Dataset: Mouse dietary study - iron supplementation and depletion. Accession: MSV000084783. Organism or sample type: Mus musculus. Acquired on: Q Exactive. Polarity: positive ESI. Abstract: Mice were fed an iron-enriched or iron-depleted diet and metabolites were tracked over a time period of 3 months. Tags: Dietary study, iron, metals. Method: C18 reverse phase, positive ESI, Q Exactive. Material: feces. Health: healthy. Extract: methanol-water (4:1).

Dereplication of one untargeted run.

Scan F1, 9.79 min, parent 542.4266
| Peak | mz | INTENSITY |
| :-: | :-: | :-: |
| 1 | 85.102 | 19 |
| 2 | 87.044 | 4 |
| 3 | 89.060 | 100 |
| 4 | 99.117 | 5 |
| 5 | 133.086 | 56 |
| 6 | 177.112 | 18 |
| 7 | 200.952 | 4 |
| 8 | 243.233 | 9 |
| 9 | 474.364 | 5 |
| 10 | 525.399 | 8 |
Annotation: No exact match. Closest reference: Polidocanol, CCCCCCCCCCCCOCCOCCOCCOCCOCCOCCOCCOCCOCCO ([M+NH4]+ 600.4681), shifted by -58.0419 (-C3H6O). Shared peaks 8, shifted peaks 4. Formula C27H56O9, [M+NH4]+. Treat the relationship as a lead only.
Annotated peaks: 525.399 = C27H57O9+ loss of NH3; 243.233 = C15H31O2+; 177.112 = C8H17O4+; 133.086 = C6H13O3+; 99.117 = C7H15+; 89.060 = C4H9O2+; 87.044 = C4H7O2+; 85.102 = C6H13+

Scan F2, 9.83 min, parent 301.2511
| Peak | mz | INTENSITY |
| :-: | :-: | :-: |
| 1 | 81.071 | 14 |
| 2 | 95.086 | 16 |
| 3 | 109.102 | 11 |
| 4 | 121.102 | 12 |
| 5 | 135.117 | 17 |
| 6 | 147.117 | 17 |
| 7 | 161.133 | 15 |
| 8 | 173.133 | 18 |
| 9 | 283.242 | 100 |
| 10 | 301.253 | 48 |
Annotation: The ion is C21H33O+. Class: Steroids and steroid derivatives. Confidence 1.00.
Annotated peaks: 301.253 = C21H33O+ precursor; 283.242 = C21H31+ loss of H2O; 173.133 = C13H17+ loss of C8H16O; 161.133 = C12H17+ loss of C9H16O; 147.117 = C11H15+ loss of C10H18O; 135.117 = C10H15+ loss of C11H18O; 121.102 = C9H13+ loss of C12H20O; 109.102 = C8H13+ loss of C13H20O; 95.086 = C7H11+; 81.071 = C6H9+

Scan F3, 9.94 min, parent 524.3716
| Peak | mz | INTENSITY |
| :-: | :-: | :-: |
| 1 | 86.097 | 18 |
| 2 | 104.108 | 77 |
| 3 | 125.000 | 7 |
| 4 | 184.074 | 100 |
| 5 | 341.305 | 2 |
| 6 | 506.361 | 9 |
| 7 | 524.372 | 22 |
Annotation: lysophosphatidylcholine; LPC 18:0; C26H54NO7P; [M+H]+. The spectrum gives chain length, not branching or attachment site.
Annotated peaks: 524.372 = C26H55NO7P+ precursor; 506.361 = C26H53NO6P+ loss of H2O; 184.074 = C5H15NO4P+; 125.000 = C2H6O4P+; 104.108 = C5H14NO+; 86.097 = C5H12N+

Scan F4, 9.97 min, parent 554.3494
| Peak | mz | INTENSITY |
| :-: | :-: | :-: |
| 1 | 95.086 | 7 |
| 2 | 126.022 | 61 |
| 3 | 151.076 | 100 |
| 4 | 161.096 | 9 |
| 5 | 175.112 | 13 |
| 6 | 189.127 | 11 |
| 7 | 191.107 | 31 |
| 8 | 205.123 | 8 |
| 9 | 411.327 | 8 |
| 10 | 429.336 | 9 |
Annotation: Ion C30H52NO6S+, likely [M+H]+ of C30H51NO6S; structure open. Class: Prenol lipids. Confidence 0.95.
Annotated peaks: 429.336 = C28H45O3+ loss of C2H7NO3S; 411.327 = C28H43O2+ loss of C2H9NO4S; 205.123 = C13H17O2+; 191.107 = C12H15O2+; 189.127 = C13H17O+; 175.112 = C12H15O+; 161.096 = C11H13O+; 151.076 = C9H11O2+; 126.022 = C2H8NO3S+; 95.086 = C7H11+
Possible structures for C30H51NO6S [M+H]+ (probability): Cc1c(O)cc2c(c1C)OC(C)(CCCC(C)CCCC(C)CCCC(C)C(=O)NCCS(=O)(=O)O)CC2 (in silico), p=0.20; not listed, p=0.80

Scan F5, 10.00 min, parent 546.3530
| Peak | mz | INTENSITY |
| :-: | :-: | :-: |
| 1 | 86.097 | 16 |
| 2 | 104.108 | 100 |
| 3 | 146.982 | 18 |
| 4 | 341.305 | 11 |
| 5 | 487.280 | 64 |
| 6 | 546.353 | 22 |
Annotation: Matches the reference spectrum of LPC 18:0: C26H54NO7P, ion [M+Na]+. Class: lysophosphatidylcholine.
Annotated peaks: 546.353 = C26H54NNaO7P+ precursor; 487.280 = C23H45NaO7P+ loss of C3H9N; 341.305 = C21H41O3+; 146.982 = C2H5NaO4P+; 104.108 = C5H14NO+; 86.097 = C5H12N+

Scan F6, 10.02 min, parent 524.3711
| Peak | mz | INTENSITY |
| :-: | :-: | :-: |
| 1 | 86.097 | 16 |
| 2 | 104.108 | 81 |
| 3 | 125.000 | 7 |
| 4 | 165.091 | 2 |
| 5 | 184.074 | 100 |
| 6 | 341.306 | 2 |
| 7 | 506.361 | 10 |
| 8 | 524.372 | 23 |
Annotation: Fragments are those of a lysophosphatidylcholine. Mass fits LPC 18:0, C26H54NO7P, as [M+H]+.
Annotated peaks: 524.372 = C26H55NO7P+ precursor; 506.361 = C26H53NO6P+ loss of H2O; 184.074 = C5H15NO4P+; 125.000 = C2H6O4P+; 104.108 = C5H14NO+; 86.097 = C5H12N+

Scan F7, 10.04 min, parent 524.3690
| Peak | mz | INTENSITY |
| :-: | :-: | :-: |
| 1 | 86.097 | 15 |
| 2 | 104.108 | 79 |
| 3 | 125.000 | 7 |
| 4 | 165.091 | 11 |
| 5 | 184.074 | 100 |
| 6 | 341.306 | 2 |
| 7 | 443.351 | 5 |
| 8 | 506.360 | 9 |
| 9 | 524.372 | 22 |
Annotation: LPC 18:0, C26H54NO7P, [M+H]+; lysophosphatidylcholine by its class-specific fragments.
Annotated peaks: 524.372 = C26H55NO7P+ precursor; 506.360 = C26H53NO6P+ loss of H2O; 184.074 = C5H15NO4P+; 165.091 = C10H13O2+; 125.000 = C2H6O4P+; 104.108 = C5H14NO+; 86.097 = C5H12N+

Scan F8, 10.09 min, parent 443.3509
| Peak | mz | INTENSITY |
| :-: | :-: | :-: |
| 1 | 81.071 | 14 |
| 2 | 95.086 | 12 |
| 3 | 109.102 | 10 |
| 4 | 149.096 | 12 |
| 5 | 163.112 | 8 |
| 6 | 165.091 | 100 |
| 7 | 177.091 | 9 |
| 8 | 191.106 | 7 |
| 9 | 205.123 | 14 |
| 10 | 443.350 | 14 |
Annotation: The ion is C29H47O3+. Class: Prenol lipids. Confidence 1.00.
Annotated peaks: 443.350 = C29H47O3+ precursor; 205.123 = C13H17O2+; 191.106 = C12H15O2+; 177.091 = C11H13O2+; 165.091 = C10H13O2+; 163.112 = C11H15O+; 149.096 = C10H13O+; 109.102 = C8H13+; 95.086 = C7H11+; 81.071 = C6H9+
Possible structures (probability): 13'-carboxy-alpha-tocopherol, Cc1c(C)c2c(c(C)c1O)CCC(C)(CCCC(C)CCCC(C)CCCC(C)C(=O)O)O2 as [M+H-H2O]+, p=0.09; CC(C=O)=CCCC(C)CCCC(C)CCCC1(C)CCc2c(C)c(O)c(C)c(C)c2O1 as [M+H]+ (in silico), p=0.03; not listed, p=0.88

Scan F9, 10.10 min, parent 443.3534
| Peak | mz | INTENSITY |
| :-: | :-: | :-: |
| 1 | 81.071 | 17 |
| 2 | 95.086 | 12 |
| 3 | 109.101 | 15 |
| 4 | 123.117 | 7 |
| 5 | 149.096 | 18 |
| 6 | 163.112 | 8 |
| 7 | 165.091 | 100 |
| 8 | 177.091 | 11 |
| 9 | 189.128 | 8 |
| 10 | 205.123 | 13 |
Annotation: The ion is C29H47O3+. Class: Prenol lipids. Confidence 1.00.
Annotated peaks: 205.123 = C13H17O2+; 189.128 = C13H17O+; 177.091 = C11H13O2+; 165.091 = C10H13O2+; 163.112 = C11H15O+; 149.096 = C10H13O+; 123.117 = C9H15+; 109.101 = C8H13+; 95.086 = C7H11+; 81.071 = C6H9+

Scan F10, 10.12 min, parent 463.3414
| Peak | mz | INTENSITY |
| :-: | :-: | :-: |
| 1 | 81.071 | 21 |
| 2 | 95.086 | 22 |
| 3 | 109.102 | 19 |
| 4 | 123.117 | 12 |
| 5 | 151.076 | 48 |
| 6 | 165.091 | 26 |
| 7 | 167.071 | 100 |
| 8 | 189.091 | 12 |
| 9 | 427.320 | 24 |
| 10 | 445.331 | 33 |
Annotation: The ion is C28H47O5+. Confidence 0.98.
Annotated peaks: 445.331 = C28H45O4+ loss of H2O; 189.091 = C12H13O2+; 167.071 = C9H11O3+; 165.091 = C10H13O2+; 151.076 = C9H11O2+; 123.117 = C9H15+; 109.102 = C8H13+; 95.086 = C7H11+; 81.071 = C6H9+

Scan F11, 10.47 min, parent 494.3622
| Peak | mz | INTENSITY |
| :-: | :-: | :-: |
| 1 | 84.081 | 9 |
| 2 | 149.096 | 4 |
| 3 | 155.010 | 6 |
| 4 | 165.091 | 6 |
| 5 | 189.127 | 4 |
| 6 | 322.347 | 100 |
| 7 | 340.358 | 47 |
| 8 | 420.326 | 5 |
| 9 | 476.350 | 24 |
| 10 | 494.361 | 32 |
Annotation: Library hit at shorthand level: LPE O-20:1 | C25H52NO6P | [M+H]+. Compound class: ether lysophosphatidylethanolamine.
Annotated peaks: 494.361 = C25H53NO6P+ precursor; 340.358 = C22H46NO+ loss of C3H7O5P; 322.347 = C22H44N+ loss of C3H9O6P; 155.010 = C3H8O5P+; 84.081 = C5H10N+

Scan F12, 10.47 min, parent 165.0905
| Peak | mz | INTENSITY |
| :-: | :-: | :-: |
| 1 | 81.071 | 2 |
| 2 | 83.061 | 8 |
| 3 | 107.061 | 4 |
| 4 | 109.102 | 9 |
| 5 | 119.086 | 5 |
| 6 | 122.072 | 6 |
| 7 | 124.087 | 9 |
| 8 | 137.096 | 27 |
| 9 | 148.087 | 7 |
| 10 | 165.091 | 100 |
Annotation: The ion is C10H13O2+. May be an in-source fragment. Confidence 0.91.
Annotated peaks: 165.091 = C10H13O2+ precursor; 137.096 = C9H13O+ loss of CO; 122.072 = C8H10O+•; 119.086 = C9H11+ loss of CH2O2; 109.102 = C8H13+ loss of C2O2; 81.071 = C6H9+ loss of C4H4O2

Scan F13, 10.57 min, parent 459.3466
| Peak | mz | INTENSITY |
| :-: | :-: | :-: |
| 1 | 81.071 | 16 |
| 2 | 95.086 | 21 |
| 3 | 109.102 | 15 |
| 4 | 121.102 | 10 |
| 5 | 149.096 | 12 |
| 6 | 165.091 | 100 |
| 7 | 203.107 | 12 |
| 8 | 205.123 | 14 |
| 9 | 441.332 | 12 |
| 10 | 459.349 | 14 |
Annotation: The ion is C29H47O4+. Class: Prenol lipids. Confidence 1.00.
Annotated peaks: 459.349 = C29H47O4+ precursor; 205.123 = C13H17O2+; 203.107 = C13H15O2+; 165.091 = C10H13O2+; 149.096 = C10H13O+; 121.102 = C9H13+; 109.102 = C8H13+; 95.086 = C7H11+; 81.071 = C6H9+

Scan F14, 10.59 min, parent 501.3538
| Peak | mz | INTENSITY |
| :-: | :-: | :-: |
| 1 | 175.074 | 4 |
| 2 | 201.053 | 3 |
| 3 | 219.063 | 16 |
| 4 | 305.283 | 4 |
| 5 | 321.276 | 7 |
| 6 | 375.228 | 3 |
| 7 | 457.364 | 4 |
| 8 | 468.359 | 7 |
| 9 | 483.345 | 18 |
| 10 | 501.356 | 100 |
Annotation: Ion C29H50NaO5+, likely [M+Na]+ of C29H50O5; structure open. Confidence 0.82.
Annotated peaks: 501.356 = C29H50NaO5+ precursor; 483.345 = C29H48NaO4+ loss of H2O; 457.364 = C28H50NaO3+ loss of CO2; 321.276 = C19H38NaO2+ loss of C10H12O3; 305.283 = C19H38NaO+ loss of C10H12O4; 219.063 = C10H12NaO4+; 201.053 = C10H10NaO3+; 175.074 = C9H12NaO2+
Possible structures for C29H50O5 [M+Na]+ (probability): CC1=C(C)C2(OO)OC(C)(CCCC(C)CCCC(C)CCCC(C)C)CCC23OC3(C)C1=O, p=0.30; CC1=C2CCC(C)(CCCC(C)CCCC(C)CCCC(C)C)OC2(OO)C2(C)OC2(C)C1=O, p=0.16; CCCCCCCCCCCCCCCCC1(C)CCC23OC2(C)C(=O)C(C)=C(C)C3(OO)O1, p=0.05; CC1=C(C)C2(OO)OC(C)(CCCC(C)CCCC(C)CCCC(C)CO)CCC2=C(C)C1=O (in silico), p=0.03; not listed, p=0.46

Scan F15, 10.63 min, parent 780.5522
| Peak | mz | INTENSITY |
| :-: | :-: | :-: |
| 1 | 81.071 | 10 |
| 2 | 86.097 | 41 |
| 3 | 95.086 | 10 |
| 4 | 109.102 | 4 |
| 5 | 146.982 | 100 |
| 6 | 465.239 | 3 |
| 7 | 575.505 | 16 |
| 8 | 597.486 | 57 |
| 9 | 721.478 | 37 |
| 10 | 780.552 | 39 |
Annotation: The ion is C42H80NNaO8P+. Class: Glycerophospholipids. Confidence 0.99.
Annotated peaks: 780.552 = C42H80NNaO8P+ precursor; 721.478 = C39H71NaO8P+ loss of C3H9N; 146.982 = C2H5NaO4P+; 109.102 = C8H13+; 95.086 = C7H11+; 86.097 = C5H12N+; 81.071 = C6H9+

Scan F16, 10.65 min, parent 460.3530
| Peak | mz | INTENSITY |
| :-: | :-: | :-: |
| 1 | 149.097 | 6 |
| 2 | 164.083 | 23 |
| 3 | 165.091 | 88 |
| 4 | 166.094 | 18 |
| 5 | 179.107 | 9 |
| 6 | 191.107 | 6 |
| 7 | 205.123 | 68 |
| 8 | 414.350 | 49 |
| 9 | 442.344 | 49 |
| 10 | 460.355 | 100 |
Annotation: Ion C27H46N3O3+; neutral C27H45N3O3, RDBE 7; structure open.
Annotated peaks: 460.355 = C27H46N3O3+ precursor; 442.344 = C27H44N3O2+ loss of H2O; 414.350 = C26H44N3O+ loss of CH2O2; 205.123 = C13H17O2+; 191.107 = C12H15O2+; 179.107 = C11H15O2+; 165.091 = C10H13O2+; 164.083 = C8H10N3O+; 149.097 = C10H13O+

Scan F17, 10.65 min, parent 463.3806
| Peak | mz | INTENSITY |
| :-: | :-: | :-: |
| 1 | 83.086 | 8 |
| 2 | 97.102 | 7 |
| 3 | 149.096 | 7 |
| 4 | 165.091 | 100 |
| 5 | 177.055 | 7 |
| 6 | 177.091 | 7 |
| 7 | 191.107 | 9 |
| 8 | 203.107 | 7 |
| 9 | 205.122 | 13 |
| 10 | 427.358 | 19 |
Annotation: Ion C29H51O4+, likely [M+H]+ of C29H50O4; structure open. Class: Prenol lipids. Confidence 0.96.
Annotated peaks: 427.358 = C29H47O2+ loss of 2 H2O; 205.122 = C13H17O2+; 203.107 = C13H15O2+; 191.107 = C12H15O2+; 177.091 = C11H13O2+; 177.055 = C10H9O3+; 165.091 = C10H13O2+; 149.096 = C10H13O+; 97.102 = C7H13+; 83.086 = C6H11+
Possible structures for C29H50O4 [M+H]+ (probability): Cc1c(C)c2c(c(C)c1O)CCC(C)(CCCC(C)CCCC(C)(O)CCCC(C)(C)O)O2, p=0.24; Cc1c(C)c2c(c(C)c1O)CCC(C)(CCCC(C)CC(O)CC(C)CCCC(C)(C)O)O2, p=0.09; not listed, p=0.67

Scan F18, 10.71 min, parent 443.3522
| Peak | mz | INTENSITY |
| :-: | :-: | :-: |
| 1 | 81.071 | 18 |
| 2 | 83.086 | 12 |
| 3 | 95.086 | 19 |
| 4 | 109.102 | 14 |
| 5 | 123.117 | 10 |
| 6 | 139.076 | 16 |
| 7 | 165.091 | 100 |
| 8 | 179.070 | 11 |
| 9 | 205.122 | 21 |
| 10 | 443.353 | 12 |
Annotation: The ion is C29H47O3+. Confidence 0.99.
Annotated peaks: 443.353 = C29H47O3+ precursor; 205.122 = C13H17O2+; 179.070 = C10H11O3+; 165.091 = C10H13O2+; 139.076 = C8H11O2+; 123.117 = C9H15+; 109.102 = C8H13+; 95.086 = C7H11+; 83.086 = C6H11+; 81.071 = C6H9+

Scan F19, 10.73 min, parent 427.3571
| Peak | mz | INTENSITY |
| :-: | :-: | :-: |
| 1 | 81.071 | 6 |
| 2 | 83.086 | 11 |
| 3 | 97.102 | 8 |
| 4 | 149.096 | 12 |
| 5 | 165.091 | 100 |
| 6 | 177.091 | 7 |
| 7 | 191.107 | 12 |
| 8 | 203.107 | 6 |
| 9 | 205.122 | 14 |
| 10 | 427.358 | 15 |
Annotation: The ion is C29H47O2+. Class: Prenol lipids. Confidence 0.94.
Annotated peaks: 427.358 = C29H47O2+ precursor; 205.122 = C13H17O2+; 203.107 = C13H15O2+; 191.107 = C12H15O2+; 177.091 = C11H13O2+; 165.091 = C10H13O2+; 149.096 = C10H13O+; 97.102 = C7H13+; 83.086 = C6H11+; 81.071 = C6H9+

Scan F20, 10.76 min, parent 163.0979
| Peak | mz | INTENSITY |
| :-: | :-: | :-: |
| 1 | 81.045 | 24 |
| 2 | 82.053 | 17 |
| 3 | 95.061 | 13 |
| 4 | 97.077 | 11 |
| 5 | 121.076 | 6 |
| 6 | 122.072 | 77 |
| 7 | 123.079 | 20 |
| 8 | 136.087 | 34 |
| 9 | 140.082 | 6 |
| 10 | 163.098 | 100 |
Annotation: The ion is C8H11N4+. Confidence 1.00.
Annotated peaks: 163.098 = C8H11N4+ precursor; 136.087 = C7H10N3+ loss of HCN; 123.079 = C6H9N3+•; 122.072 = C6H8N3+ loss of C2H3N; 121.076 = C7H9N2+ loss of CH2N2; 97.077 = C5H9N2+ loss of C3H2N2; 95.061 = C5H7N2+ loss of C3H4N2; 81.045 = C4H5N2+ loss of C4H6N2
